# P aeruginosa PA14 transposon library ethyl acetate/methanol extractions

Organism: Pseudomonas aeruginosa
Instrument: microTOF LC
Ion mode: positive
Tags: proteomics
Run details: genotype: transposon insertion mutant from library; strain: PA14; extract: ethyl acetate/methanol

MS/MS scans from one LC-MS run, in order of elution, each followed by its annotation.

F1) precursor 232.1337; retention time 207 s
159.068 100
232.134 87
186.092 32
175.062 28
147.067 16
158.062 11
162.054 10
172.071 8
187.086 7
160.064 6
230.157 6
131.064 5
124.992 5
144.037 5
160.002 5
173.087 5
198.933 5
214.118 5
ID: Likely formula C14H17NO2 ([M+H]+, ion C14H18NO2+). Likely class: Quinolines and derivatives.
Peaks: m/z 232.134 C14H18NO2+ precursor; m/z 186.092 C12H12NO+ (loss of C2H6O); m/z 162.054 C9H8NO2+ (loss of C5H10)
Ranked candidates for C14H17NO2 [M+H]+: 1-hydroxy-2-pentylquinolin-4-one, CCCCCc1cc(=O)c2ccccc2n1O 38%; not listed 62%

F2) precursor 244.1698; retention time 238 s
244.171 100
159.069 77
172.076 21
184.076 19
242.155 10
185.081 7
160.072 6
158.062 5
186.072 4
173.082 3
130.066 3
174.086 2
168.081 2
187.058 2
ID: C16H21NO, seen as [M+H]+; assigned to HHQ, CCCCCCCc1cc(=O)c2ccccc2[nH]1. Likely class: Quinolines and derivatives.
Peaks: m/z 244.171 C16H22NO+ precursor; m/z 172.076 C11H10NO+ (*CCc1cc(=O)c2ccccc2[nH]1)
Ranked candidates for C16H21NO [M+H]+: HHQ, CCCCCCCc1cc(=O)c2ccccc2[nH]1 96%; not listed 4%

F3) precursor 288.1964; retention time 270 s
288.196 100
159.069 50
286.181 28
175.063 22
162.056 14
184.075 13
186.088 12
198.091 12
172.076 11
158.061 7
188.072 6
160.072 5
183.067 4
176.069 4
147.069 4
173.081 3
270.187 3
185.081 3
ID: Composition C18H26NO2+; not identified further. Likely class: Quinolines and derivatives.
Peaks: m/z 288.196 C18H26NO2+ precursor; m/z 270.187 C18H24NO+ (loss of H2O); m/z 188.072 C11H10NO2+; m/z 172.076 C11H10NO+; m/z 162.056 C9H8NO2+; m/z 158.061 C10H8NO+

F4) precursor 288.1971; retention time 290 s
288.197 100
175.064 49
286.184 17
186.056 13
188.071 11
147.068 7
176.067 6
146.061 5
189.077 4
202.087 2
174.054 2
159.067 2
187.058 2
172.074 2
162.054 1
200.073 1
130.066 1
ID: Composition C18H26NO2+; not identified further. Likely class: Quinolines and derivatives.
Peaks: m/z 288.197 C18H26NO2+ precursor; m/z 202.087 C12H12NO2+ (loss of C6H14); m/z 188.071 C11H10NO2+; m/z 174.054 C10H8NO2+; m/z 146.061 C9H8NO+

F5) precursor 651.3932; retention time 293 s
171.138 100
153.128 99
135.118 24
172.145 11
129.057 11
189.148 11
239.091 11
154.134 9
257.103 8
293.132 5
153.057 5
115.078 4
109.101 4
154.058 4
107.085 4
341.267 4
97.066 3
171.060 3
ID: Composition C32H59O13+; not identified further. Likely class: Fatty Acyls.
Peaks: m/z 293.132 C23H17+; m/z 257.103 C12H17O6+; m/z 239.091 C12H15O5+; m/z 189.148 C10H21O3+; m/z 171.138 C10H19O2+; m/z 153.128 C10H17O+; m/z 135.118 C10H15+; m/z 109.101 C8H13+

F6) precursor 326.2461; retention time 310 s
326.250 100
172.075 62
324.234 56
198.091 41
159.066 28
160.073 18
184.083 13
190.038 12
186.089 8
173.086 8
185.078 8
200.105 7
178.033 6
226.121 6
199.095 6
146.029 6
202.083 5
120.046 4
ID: Likely formula C22H31NO ([M+H]+, ion C22H32NO+). Likely class: Quinolines and derivatives.
Peaks: m/z 326.250 C22H32NO+ precursor; m/z 226.121 C15H16NO+; m/z 200.105 C13H14NO+; m/z 198.091 C13H12NO+; m/z 172.075 C11H10NO+
Ranked candidates for C22H31NO [M+H]+: 2-[(E)-tridec-4-enyl]-1H-quinolin-4-one, CCCCCCCCC=CCCCc1cc(=O)c2ccccc2[nH]1 30%; 3-[(E)-dodec-1-enyl]-2-methyl-1H-quinolin-4-one, CCCCCCCCCCC=Cc1c(C)[nH]c2ccccc2c1=O 8%; not listed 62%

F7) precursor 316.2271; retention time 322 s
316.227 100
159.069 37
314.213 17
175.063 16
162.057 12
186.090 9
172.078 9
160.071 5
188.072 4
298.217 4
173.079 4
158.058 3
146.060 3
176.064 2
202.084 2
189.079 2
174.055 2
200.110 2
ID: Likely formula C20H29NO2 ([M+H]+, ion C20H30NO2+). Likely class: Quinolines and derivatives.
Peaks: m/z 316.227 C20H30NO2+ precursor; m/z 298.217 C20H28NO+ (loss of H2O); m/z 202.084 C12H12NO2+; m/z 188.072 C11H10NO2+; m/z 186.090 C12H12NO+; m/z 174.055 C10H8NO2+; m/z 162.057 C9H8NO2+; m/z 158.058 C10H8NO+; m/z 146.060 C9H8NO+
Ranked candidates for C20H29NO2 [M+H]+: CCCCCCCCCCCc1cc(O)c2ccccc2[n+]1[O-] (in silico) 13%; not listed 87%

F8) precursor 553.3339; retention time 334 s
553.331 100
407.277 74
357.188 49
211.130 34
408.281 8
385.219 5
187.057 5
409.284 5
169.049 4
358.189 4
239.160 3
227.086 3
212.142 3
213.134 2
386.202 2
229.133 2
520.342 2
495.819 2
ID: Likely formula C28H50O9 ([M+Na]+, ion C28H50NaO9+). Likely class: Fatty Acyls.
Peaks: m/z 553.331 C28H50NaO9+ precursor; m/z 407.277 C22H40NaO5+; m/z 239.160 C12H24NaO3+; m/z 211.130 C10H20NaO3+; m/z 187.057 C6H12NaO5+
Ranked candidates for C28H50O9 [M+Na]+: CCCCCCC=CCC(CC(=O)OC(CCCCCCC)CC(=O)O)OC1OC(C)C(O)C(O)C1O 12%; CCCCCCCC=CC(CC(=O)O)OC(=O)CC(CCCCCCC)OC1OC(C)C(O)C(O)C1O (in silico) 11%; not listed 77%

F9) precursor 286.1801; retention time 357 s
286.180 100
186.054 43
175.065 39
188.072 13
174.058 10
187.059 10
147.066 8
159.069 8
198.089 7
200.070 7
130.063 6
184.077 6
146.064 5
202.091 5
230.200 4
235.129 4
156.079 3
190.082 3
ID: Likely formula C18H23NO2 ([M+H]+, ion C18H24NO2+). Likely class: Quinolines and derivatives.
Peaks: m/z 286.180 C18H24NO2+ precursor; m/z 200.070 C12H10NO2+ (loss of C6H14); m/z 188.072 C11H10NO2+ (loss of C7H14); m/z 186.054 C11H8NO2+; m/z 184.077 C12H10NO+; m/z 156.079 C11H10N+; m/z 130.063 C9H8N+
Ranked candidates for C18H23NO2 [M+H]+: 1-hydroxy-2-(non-1-en-1-yl)quinolin-4-one, CCCCCCCC=Cc1cc(=O)c2ccccc2n1O 30%; CCCCCCCC=Cc1[nH]c2ccccc2c(=O)c1O (in silico) 12%; not listed 58%

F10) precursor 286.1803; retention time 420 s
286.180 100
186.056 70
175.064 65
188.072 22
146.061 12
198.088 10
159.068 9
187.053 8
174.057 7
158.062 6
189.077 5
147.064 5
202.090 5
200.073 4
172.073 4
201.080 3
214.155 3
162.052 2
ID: Likely formula C18H23NO2 ([M+H]+, ion C18H24NO2+). Likely class: Quinolines and derivatives.
Peaks: m/z 286.180 C18H24NO2+ precursor; m/z 188.072 C11H10NO2+ (loss of C7H14); m/z 186.056 C11H8NO2+; m/z 174.057 C10H8NO2+; m/z 158.062 C10H8NO+; m/z 146.061 C9H8NO+
Ranked candidates for C18H23NO2 [M+H]+: 1-hydroxy-2-(non-1-en-1-yl)quinolin-4-one, CCCCCCCC=Cc1cc(=O)c2ccccc2n1O 30%; CCCCCCCC=Cc1[nH]c2ccccc2c(=O)c1O (in silico) 12%; not listed 58%
